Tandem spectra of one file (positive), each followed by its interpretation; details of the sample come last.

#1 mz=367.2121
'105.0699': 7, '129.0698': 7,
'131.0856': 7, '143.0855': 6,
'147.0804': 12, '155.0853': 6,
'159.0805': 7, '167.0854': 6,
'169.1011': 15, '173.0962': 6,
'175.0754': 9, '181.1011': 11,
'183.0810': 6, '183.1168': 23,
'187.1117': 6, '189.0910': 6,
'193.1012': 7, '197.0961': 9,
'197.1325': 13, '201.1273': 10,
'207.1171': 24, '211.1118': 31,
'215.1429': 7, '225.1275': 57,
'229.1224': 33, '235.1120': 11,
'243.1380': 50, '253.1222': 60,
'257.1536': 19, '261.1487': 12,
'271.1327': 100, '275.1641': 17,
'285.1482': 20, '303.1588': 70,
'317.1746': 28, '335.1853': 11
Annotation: Likely formula C20H30O6 ([M+H]+, ion C20H31O6+). Estimated probability 0.95. RT 518 s.
Annotated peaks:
335.1853 C19H27O5+ (CH4O lost)
317.1746 C19H25O4+ (CH6O2 lost)
303.1588 C18H23O4+ (C2H8O2 lost)
285.1482 C18H21O3+ (C2H10O3 lost)
275.1641 C17H23O3+ (C3H8O3 lost)
271.1327 C17H19O3+ (C3H12O3 lost)
261.1487 C16H21O3+ (C4H10O3 lost)
257.1536 C17H21O2+ (C3H10O4 lost)
253.1222 C17H17O2+ (C3H14O4 lost)
235.1120 C17H15O+ (C3H16O5 lost)
215.1429 C15H19O+ (C5H12O5 lost)
201.1273 C14H17O+ (C6H14O5 lost)
197.1325 C15H17+ (C5H14O6 lost)
197.0961 C14H13O+ (C6H18O5 lost)
193.1012 C15H13+ (C5H18O6 lost)
189.0910 C12H13O2+ (C8H18O4 lost)
187.1117 C13H15O+ (C7H16O5 lost)
183.1168 C14H15+ (C6H16O6 lost)
183.0810 C13H11O+ (C7H20O5 lost)
181.1011 C14H13+ (C6H18O6 lost)
175.0754 C11H11O2+ (C9H20O4 lost)
173.0962 C12H13O+ (C8H18O5 lost)
169.1011 C13H13+ (C7H18O6 lost)
167.0854 C13H11+
159.0805 C11H11O+
155.0853 C12H11+
147.0804 C10H11O+
143.0855 C11H11+
131.0856 C10H11+
129.0698 C10H9+
105.0699 C8H9+

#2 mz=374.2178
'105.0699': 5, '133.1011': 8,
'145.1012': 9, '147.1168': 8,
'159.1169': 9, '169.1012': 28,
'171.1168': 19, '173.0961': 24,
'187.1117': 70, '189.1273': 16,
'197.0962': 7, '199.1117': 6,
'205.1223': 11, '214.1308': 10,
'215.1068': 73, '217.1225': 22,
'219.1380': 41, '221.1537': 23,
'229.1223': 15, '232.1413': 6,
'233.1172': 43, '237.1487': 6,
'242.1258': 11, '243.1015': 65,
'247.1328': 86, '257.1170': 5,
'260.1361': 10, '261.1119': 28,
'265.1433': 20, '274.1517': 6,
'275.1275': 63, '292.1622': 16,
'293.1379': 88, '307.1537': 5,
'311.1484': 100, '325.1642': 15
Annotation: Likely formula C18H28O7 ([M+NH4]+, ion C18H32NO7+). Estimated probability 0.94. RT 519 s.
Annotated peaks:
325.1642 C17H25O6+ (CH7NO lost)
311.1484 C16H23O6+ (C2H9NO lost)
307.1537 C17H23O5+ (CH9NO2 lost)
293.1379 C16H21O5+ (C2H11NO2 lost)
275.1275 C16H19O4+ (C2H13NO3 lost)
265.1433 C15H21O4+ (C3H11NO3 lost)
261.1119 C15H17O4+ (C3H15NO3 lost)
257.1170 C16H17O3+ (C2H15NO4 lost)
247.1328 C15H19O3+ (C3H13NO4 lost)
243.1015 C15H15O3+ (C3H17NO4 lost)
237.1487 C14H21O3+ (C4H11NO4 lost)
229.1223 C15H17O2+ (C3H15NO5 lost)
221.1537 C14H21O2+ (C4H11NO5 lost)
205.1223 C13H17O2+ (C5H15NO5 lost)
199.1117 C14H15O+ (C4H17NO6 lost)
197.0962 C14H13O+ (C4H19NO6 lost)
189.1273 C13H17O+ (C5H15NO6 lost)
187.1117 C13H15O+ (C5H17NO6 lost)
173.0961 C12H13O+
171.1168 C13H15+
169.1012 C13H13+
159.1169 C12H15+
147.1168 C11H15+
145.1012 C11H13+
133.1011 C10H13+
105.0699 C8H9+

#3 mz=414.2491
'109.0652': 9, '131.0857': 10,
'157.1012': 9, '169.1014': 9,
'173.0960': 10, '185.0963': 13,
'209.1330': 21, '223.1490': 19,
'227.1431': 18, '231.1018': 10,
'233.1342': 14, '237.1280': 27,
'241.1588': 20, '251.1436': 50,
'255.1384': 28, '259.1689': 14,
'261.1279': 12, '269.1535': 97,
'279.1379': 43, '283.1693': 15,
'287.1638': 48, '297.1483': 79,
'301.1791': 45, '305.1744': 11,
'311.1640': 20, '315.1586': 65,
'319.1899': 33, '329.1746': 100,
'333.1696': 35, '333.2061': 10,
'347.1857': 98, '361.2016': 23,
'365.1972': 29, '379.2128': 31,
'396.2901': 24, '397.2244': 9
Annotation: Likely formula C21H32O7 ([M+NH4]+, ion C21H36NO7+). Estimated probability 0.98. RT 519 s.
Annotated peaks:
379.2128 C21H31O6+ (H2O + NH3 lost)
365.1972 C20H29O6+ (CH7NO lost)
361.2016 C21H29O5+ (2 H2O + NH3 lost)
347.1857 C20H27O5+ (CH9NO2 lost)
333.2061 C20H29O4+ (CH7NO3 lost)
333.1696 C19H25O5+ (C2H11NO2 lost)
329.1746 C20H25O4+ (CH11NO3 lost)
319.1899 C19H27O4+ (C2H9NO3 lost)
315.1586 C19H23O4+ (C2H13NO3 lost)
311.1640 C20H23O3+ (CH13NO4 lost)
305.1744 C18H25O4+ (C3H11NO3 lost)
301.1791 C19H25O3+ (C2H11NO4 lost)
297.1483 C19H21O3+ (C2H15NO4 lost)
287.1638 C18H23O3+ (C3H13NO4 lost)
283.1693 C19H23O2+ (C2H13NO5 lost)
269.1535 C18H21O2+ (C3H15NO5 lost)
251.1436 C18H19O+ (C3H17NO6 lost)
227.1431 C16H19O+ (C5H17NO6 lost)
223.1490 C17H19+ (C4H17NO7 lost)
209.1330 C16H17+
185.0963 C13H13O+
173.0960 C12H13O+
169.1014 C13H13+
157.1012 C12H13+
131.0857 C10H11+
109.0652 C7H9O+

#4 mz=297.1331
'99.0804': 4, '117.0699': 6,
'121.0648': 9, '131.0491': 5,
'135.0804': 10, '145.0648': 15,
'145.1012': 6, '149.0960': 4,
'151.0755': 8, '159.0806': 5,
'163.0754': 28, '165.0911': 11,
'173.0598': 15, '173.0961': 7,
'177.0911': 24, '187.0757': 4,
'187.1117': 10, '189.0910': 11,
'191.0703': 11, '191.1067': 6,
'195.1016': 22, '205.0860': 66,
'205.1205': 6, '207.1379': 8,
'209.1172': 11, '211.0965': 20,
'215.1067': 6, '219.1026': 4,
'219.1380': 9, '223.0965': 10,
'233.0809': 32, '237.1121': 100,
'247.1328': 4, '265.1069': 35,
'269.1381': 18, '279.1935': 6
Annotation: Ion formula C15H21O6+; adduct and structure open. Estimated probability 0.98. RT 516 s.
Annotated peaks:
269.1381 C14H21O5+ (CO lost)
265.1069 C14H17O5+ (CH4O lost)
237.1121 C13H17O4+ (C2H4O2 lost)
233.0809 C13H13O4+ (C2H8O2 lost)
223.0965 C12H15O4+ (C3H6O2 lost)
219.1380 C14H19O2+ (CH2O4 lost)
219.1026 C13H15O3+ (C2H6O3 lost)
215.1067 C14H15O2+ (CH6O4 lost)
211.0965 C11H15O4+ (C4H6O2 lost)
209.1172 C12H17O3+ (C3H4O3 lost)
207.1379 C13H19O2+ (C2H2O4 lost)
205.0860 C12H13O3+ (C3H8O3 lost)
195.1016 C11H15O3+ (C4H6O3 lost)
191.1067 C12H15O2+ (C3H6O4 lost)
191.0703 C11H11O3+ (C4H10O3 lost)
189.0910 C12H13O2+ (C3H8O4 lost)
187.1117 C13H15O+ (C2H6O5 lost)
187.0757 C12H11O2+ (C3H10O4 lost)
177.0911 C11H13O2+ (C4H8O4 lost)
173.0961 C12H13O+ (C3H8O5 lost)
165.0911 C10H13O2+ (C5H8O4 lost)
163.0754 C10H11O2+ (C5H10O4 lost)
159.0806 C11H11O+ (C4H10O5 lost)
151.0755 C9H11O2+ (C6H10O4 lost)
149.0960 C10H13O+ (C5H8O5 lost)
145.1012 C11H13+ (C4H8O6 lost)
145.0648 C10H9O+ (C5H12O5 lost)
135.0804 C9H11O+ (C6H10O5 lost)
131.0491 C9H7O+ (C6H14O5 lost)
121.0648 C8H9O+ (C7H12O5 lost)
117.0699 C9H9+ (C6H12O6 lost)
99.0804 C6H11O+ (C9H10O5 lost)

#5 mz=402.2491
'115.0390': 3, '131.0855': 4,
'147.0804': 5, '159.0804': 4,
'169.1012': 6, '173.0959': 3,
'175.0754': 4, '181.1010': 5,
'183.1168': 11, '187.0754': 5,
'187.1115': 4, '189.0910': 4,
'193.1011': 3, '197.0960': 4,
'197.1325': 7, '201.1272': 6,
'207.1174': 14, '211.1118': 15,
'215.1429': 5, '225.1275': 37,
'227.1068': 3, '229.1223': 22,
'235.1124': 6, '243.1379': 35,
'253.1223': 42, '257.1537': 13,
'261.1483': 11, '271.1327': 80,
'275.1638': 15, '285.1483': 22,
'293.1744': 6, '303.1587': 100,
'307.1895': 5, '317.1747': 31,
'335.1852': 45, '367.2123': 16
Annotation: Likely formula C20H32O7 ([M+NH4]+, ion C20H36NO7+). Estimated probability 0.96. RT 518 s.
Annotated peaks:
367.2123 C20H31O6+ (H2O + NH3 lost)
335.1852 C19H27O5+ (CH9NO2 lost)
317.1747 C19H25O4+ (CH11NO3 lost)
307.1895 C18H27O4+ (C2H9NO3 lost)
303.1587 C18H23O4+ (C2H13NO3 lost)
293.1744 C17H25O4+ (C3H11NO3 lost)
285.1483 C18H21O3+ (C2H15NO4 lost)
275.1638 C17H23O3+ (C3H13NO4 lost)
271.1327 C17H19O3+ (C3H17NO4 lost)
257.1537 C17H21O2+ (C3H15NO5 lost)
215.1429 C15H19O+ (C5H17NO6 lost)
211.1118 C15H15O+ (C5H21NO6 lost)
207.1174 C16H15+ (C4H21NO7 lost)
201.1272 C14H17O+
197.1325 C15H17+
189.0910 C12H13O2+
187.0754 C12H11O2+
183.1168 C14H15+
181.1010 C14H13+
175.0754 C11H11O2+
169.1012 C13H13+
159.0804 C11H11O+
147.0804 C10H11O+

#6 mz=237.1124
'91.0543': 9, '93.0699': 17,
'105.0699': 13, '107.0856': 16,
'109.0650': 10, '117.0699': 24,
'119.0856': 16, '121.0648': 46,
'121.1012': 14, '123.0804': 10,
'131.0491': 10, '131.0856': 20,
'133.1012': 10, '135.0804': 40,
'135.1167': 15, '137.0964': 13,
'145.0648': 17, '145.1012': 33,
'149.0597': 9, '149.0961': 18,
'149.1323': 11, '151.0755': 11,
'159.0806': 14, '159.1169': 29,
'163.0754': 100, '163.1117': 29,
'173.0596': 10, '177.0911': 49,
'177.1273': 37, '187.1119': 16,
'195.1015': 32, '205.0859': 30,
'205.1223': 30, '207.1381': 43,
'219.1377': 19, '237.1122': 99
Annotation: Ion formula C13H17O4+; adduct and structure open. Estimated probability 1.00. RT 517 s.
Annotated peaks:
237.1122 C13H17O4+ (precursor)
205.0859 C12H13O3+ (CH4O lost)
195.1015 C11H15O3+ (C2H2O lost)
177.0911 C11H13O2+ (C2H4O2 lost)
173.0596 C11H9O2+ (C2H8O2 lost)
163.1117 C11H15O+ (C2H2O3 lost)
163.0754 C10H11O2+ (C3H6O2 lost)
159.1169 C12H15+ (CH2O4 lost)
159.0806 C11H11O+ (C2H6O3 lost)
151.0755 C9H11O2+ (C4H6O2 lost)
149.1323 C11H17+ (C2O4 lost)
149.0961 C10H13O+ (C3H4O3 lost)
149.0597 C9H9O2+ (C4H8O2 lost)
145.1012 C11H13+ (C2H4O4 lost)
145.0648 C10H9O+ (C3H8O3 lost)
137.0964 C9H13O+ (C4H4O3 lost)
135.1167 C10H15+ (C3H2O4 lost)
135.0804 C9H11O+ (C4H6O3 lost)
133.1012 C10H13+ (C3H4O4 lost)
131.0856 C10H11+ (C3H6O4 lost)
131.0491 C9H7O+ (C4H10O3 lost)
123.0804 C8H11O+ (C5H6O3 lost)
121.1012 C9H13+ (C4H4O4 lost)
121.0648 C8H9O+ (C5H8O3 lost)
119.0856 C9H11+ (C4H6O4 lost)
117.0699 C9H9+ (C4H8O4 lost)
109.0650 C7H9O+ (C6H8O3 lost)
107.0856 C8H11+ (C5H6O4 lost)
105.0699 C8H9+ (C5H8O4 lost)
93.0699 C7H9+ (C6H8O4 lost)
91.0543 C7H7+ (C6H10O4 lost)

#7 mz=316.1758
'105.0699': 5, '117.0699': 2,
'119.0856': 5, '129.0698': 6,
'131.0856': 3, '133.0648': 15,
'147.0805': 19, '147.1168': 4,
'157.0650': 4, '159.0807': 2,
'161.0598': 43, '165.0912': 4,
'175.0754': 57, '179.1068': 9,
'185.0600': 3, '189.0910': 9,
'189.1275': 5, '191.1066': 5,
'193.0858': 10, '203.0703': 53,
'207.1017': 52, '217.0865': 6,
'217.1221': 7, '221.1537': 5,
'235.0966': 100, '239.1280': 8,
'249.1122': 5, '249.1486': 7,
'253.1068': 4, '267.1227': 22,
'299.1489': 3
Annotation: Likely formula C15H22O6 ([M+NH4]+, ion C15H26NO6+). Estimated probability 0.99. RT 519 s.
Annotated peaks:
267.1227 C14H19O5+ (CH7NO lost)
253.1068 C13H17O5+ (C2H9NO lost)
249.1122 C14H17O4+ (CH9NO2 lost)
239.1280 C13H19O4+ (C2H7NO2 lost)
235.0966 C13H15O4+ (C2H11NO2 lost)
221.1537 C14H21O2+ (CH5NO4 lost)
217.1221 C14H17O2+ (CH9NO4 lost)
217.0865 C13H13O3+ (C2H13NO3 lost)
207.1017 C12H15O3+ (C3H11NO3 lost)
203.0703 C12H11O3+ (C3H15NO3 lost)
191.1066 C12H15O2+ (C3H11NO4 lost)
189.1275 C13H17O+ (C2H9NO5 lost)
189.0910 C12H13O2+ (C3H13NO4 lost)
179.1068 C11H15O2+ (C4H11NO4 lost)
161.0598 C10H9O2+ (C5H17NO4 lost)
147.0805 C10H11O+ (C5H15NO5 lost)
133.0648 C9H9O+ (C6H17NO5 lost)
129.0698 C10H9+ (C5H17NO6 lost)
119.0856 C9H11+ (C6H15NO6 lost)
105.0699 C8H9+

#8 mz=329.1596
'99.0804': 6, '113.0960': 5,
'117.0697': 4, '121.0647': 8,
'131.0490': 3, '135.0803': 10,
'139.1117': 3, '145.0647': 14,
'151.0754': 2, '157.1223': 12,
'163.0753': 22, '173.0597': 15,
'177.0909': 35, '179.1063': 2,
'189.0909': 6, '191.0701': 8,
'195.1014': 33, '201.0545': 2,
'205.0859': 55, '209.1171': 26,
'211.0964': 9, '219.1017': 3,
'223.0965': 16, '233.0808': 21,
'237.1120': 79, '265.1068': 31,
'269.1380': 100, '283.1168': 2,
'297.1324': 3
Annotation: Likely formula C16H24O7 ([M+H]+, ion C16H25O7+). Estimated probability 0.97. RT 515 s.
Annotated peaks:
269.1380 C14H21O5+ (C2H4O2 lost)
265.1068 C14H17O5+ (C2H8O2 lost)
237.1120 C13H17O4+ (C3H8O3 lost)
233.0808 C13H13O4+ (C3H12O3 lost)
223.0965 C12H15O4+ (C4H10O3 lost)
211.0964 C11H15O4+ (C5H10O3 lost)
209.1171 C12H17O3+ (C4H8O4 lost)
195.1014 C11H15O3+ (C5H10O4 lost)
177.0909 C11H13O2+ (C5H12O5 lost)
173.0597 C11H9O2+ (C5H16O5 lost)
163.0753 C10H11O2+ (C6H14O5 lost)
157.1223 C9H17O2+ (C7H8O5 lost)
145.0647 C10H9O+ (C6H16O6 lost)
135.0803 C9H11O+ (C7H14O6 lost)
121.0647 C8H9O+
117.0697 C9H9+
113.0960 C7H13O+
99.0804 C6H11O+

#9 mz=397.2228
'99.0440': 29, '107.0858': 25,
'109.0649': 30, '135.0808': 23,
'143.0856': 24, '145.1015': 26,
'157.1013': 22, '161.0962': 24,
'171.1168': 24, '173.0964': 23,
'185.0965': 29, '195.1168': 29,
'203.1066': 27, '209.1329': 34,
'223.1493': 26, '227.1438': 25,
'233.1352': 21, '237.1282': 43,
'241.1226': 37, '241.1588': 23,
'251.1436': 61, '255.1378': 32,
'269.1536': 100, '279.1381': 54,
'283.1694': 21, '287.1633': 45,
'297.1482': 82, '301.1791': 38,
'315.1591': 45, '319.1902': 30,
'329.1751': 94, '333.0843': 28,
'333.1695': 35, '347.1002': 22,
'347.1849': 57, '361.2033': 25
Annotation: Likely formula C21H32O7 ([M+H]+, ion C21H33O7+). Estimated probability 0.95. RT 519 s.
Annotated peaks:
347.1849 C20H27O5+ (CH6O2 lost)
333.1695 C19H25O5+ (C2H8O2 lost)
329.1751 C20H25O4+ (CH8O3 lost)
319.1902 C19H27O4+ (C2H6O3 lost)
315.1591 C19H23O4+ (C2H10O3 lost)
301.1791 C19H25O3+ (C2H8O4 lost)
297.1482 C19H21O3+ (C2H12O4 lost)
287.1633 C18H23O3+ (C3H10O4 lost)
283.1694 C19H23O2+ (C2H10O5 lost)
279.1381 C19H19O2+ (C2H14O5 lost)
269.1536 C18H21O2+ (C3H12O5 lost)
251.1436 C18H19O+ (C3H14O6 lost)
209.1329 C16H17+ (C5H16O7 lost)
203.1066 C13H15O2+ (C8H18O5 lost)
195.1168 C15H15+
185.0965 C13H13O+
173.0964 C12H13O+
171.1168 C13H15+
161.0962 C11H13O+
157.1013 C12H13+
145.1015 C11H13+
143.0856 C11H11+
135.0808 C9H11O+
109.0649 C7H9O+
107.0858 C8H11+
99.0440 C5H7O2+

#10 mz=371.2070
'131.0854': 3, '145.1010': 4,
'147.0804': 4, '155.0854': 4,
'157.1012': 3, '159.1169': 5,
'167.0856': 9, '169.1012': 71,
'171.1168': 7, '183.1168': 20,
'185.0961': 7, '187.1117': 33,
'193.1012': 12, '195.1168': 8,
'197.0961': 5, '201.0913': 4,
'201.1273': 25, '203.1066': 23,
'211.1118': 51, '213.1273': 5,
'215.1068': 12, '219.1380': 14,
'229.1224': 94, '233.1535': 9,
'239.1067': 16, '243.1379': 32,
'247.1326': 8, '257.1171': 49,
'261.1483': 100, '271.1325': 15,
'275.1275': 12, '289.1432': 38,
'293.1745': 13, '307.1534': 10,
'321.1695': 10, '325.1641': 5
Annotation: Likely formula C19H30O7 ([M+H]+, ion C19H31O7+). Estimated probability 0.95. RT 520 s.
Annotated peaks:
325.1641 C17H25O6+ (C2H6O lost)
321.1695 C18H25O5+ (CH6O2 lost)
307.1534 C17H23O5+ (C2H8O2 lost)
293.1745 C17H25O4+ (C2H6O3 lost)
289.1432 C17H21O4+ (C2H10O3 lost)
275.1275 C16H19O4+ (C3H12O3 lost)
271.1325 C17H19O3+ (C2H12O4 lost)
261.1483 C16H21O3+ (C3H10O4 lost)
257.1171 C16H17O3+ (C3H14O4 lost)
243.1379 C16H19O2+ (C3H12O5 lost)
239.1067 C16H15O2+ (C3H16O5 lost)
233.1535 C15H21O2+ (C4H10O5 lost)
219.1380 C14H19O2+ (C5H12O5 lost)
203.1066 C13H15O2+ (C6H16O5 lost)
201.1273 C14H17O+ (C5H14O6 lost)
197.0961 C14H13O+ (C5H18O6 lost)
195.1168 C15H15+ (C4H16O7 lost)
193.1012 C15H13+ (C4H18O7 lost)
187.1117 C13H15O+ (C6H16O6 lost)
185.0961 C13H13O+ (C6H18O6 lost)
183.1168 C14H15+ (C5H16O7 lost)
171.1168 C13H15+
169.1012 C13H13+
167.0856 C13H11+
159.1169 C12H15+
147.0804 C10H11O+
145.1010 C11H13+

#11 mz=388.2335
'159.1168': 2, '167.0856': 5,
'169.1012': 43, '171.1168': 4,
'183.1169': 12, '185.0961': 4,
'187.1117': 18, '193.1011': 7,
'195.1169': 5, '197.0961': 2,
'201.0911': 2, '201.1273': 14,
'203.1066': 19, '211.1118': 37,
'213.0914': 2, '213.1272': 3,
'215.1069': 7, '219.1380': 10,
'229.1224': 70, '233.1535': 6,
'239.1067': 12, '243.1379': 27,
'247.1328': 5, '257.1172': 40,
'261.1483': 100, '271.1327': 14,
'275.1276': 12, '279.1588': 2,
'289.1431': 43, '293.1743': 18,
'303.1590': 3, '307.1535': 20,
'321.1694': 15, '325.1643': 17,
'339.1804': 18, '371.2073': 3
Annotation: Likely formula C19H30O7 ([M+NH4]+, ion C19H34NO7+). Estimated probability 0.98. RT 520 s.
Annotated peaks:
339.1804 C18H27O6+ (CH7NO lost)
325.1643 C17H25O6+ (C2H9NO lost)
321.1694 C18H25O5+ (CH9NO2 lost)
307.1535 C17H23O5+ (C2H11NO2 lost)
293.1743 C17H25O4+ (C2H9NO3 lost)
289.1431 C17H21O4+ (C2H13NO3 lost)
275.1276 C16H19O4+ (C3H15NO3 lost)
271.1327 C17H19O3+ (C2H15NO4 lost)
261.1483 C16H21O3+ (C3H13NO4 lost)
257.1172 C16H17O3+ (C3H17NO4 lost)
243.1379 C16H19O2+ (C3H15NO5 lost)
211.1118 C15H15O+ (C4H19NO6 lost)
203.1066 C13H15O2+ (C6H19NO5 lost)
201.1273 C14H17O+ (C5H17NO6 lost)
195.1169 C15H15+ (C4H19NO7 lost)
193.1011 C15H13+ (C4H21NO7 lost)
187.1117 C13H15O+
183.1169 C14H15+
171.1168 C13H15+
169.1012 C13H13+
167.0856 C13H11+

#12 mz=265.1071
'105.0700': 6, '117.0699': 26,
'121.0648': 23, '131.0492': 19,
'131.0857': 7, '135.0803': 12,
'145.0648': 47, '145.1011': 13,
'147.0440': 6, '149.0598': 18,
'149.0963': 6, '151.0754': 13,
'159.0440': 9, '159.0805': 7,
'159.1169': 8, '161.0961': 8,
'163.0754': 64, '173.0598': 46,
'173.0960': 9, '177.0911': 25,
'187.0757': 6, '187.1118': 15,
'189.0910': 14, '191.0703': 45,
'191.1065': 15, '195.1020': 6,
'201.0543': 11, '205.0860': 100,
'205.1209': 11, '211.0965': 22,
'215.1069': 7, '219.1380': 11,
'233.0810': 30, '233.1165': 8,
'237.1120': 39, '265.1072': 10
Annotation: Ion formula C14H17O5+; adduct and structure open. Estimated probability 0.97. Possibly an in-source product of scan 8. RT 517 s.
Annotated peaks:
265.1072 C14H17O5+ (precursor)
237.1120 C13H17O4+ (CO lost)
233.0810 C13H13O4+ (CH4O lost)
211.0965 C11H15O4+ (C3H2O lost)
205.0860 C12H13O3+ (C2H4O2 lost)
201.0543 C12H9O3+ (C2H8O2 lost)
195.1020 C11H15O3+ (C3H2O2 lost)
191.1065 C12H15O2+ (C2H2O3 lost)
191.0703 C11H11O3+ (C3H6O2 lost)
189.0910 C12H13O2+ (C2H4O3 lost)
187.1118 C13H15O+ (CH2O4 lost)
187.0757 C12H11O2+ (C2H6O3 lost)
177.0911 C11H13O2+ (C3H4O3 lost)
173.0960 C12H13O+ (C2H4O4 lost)
173.0598 C11H9O2+ (C3H8O3 lost)
163.0754 C10H11O2+ (C4H6O3 lost)
161.0961 C11H13O+ (C3H4O4 lost)
159.1169 C12H15+ (C2H2O5 lost)
159.0805 C11H11O+ (C3H6O4 lost)
159.0440 C10H7O2+ (C4H10O3 lost)
151.0754 C9H11O2+ (C5H6O3 lost)
149.0963 C10H13O+ (C4H4O4 lost)
149.0598 C9H9O2+ (C5H8O3 lost)
147.0440 C9H7O2+ (C5H10O3 lost)
145.1011 C11H13+ (C3H4O5 lost)
145.0648 C10H9O+ (C4H8O4 lost)
135.0803 C9H11O+ (C5H6O4 lost)
131.0857 C10H11+ (C4H6O5 lost)
131.0492 C9H7O+ (C5H10O4 lost)
121.0648 C8H9O+ (C6H8O4 lost)
117.0699 C9H9+ (C5H8O5 lost)
105.0700 C8H9+ (C6H8O5 lost)

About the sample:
Source given for the study: environmental samples
Instrument: Q Exactive
This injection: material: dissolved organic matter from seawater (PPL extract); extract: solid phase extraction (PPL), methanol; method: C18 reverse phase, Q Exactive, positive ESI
Data set: Lab ETNP 2017 and 2018
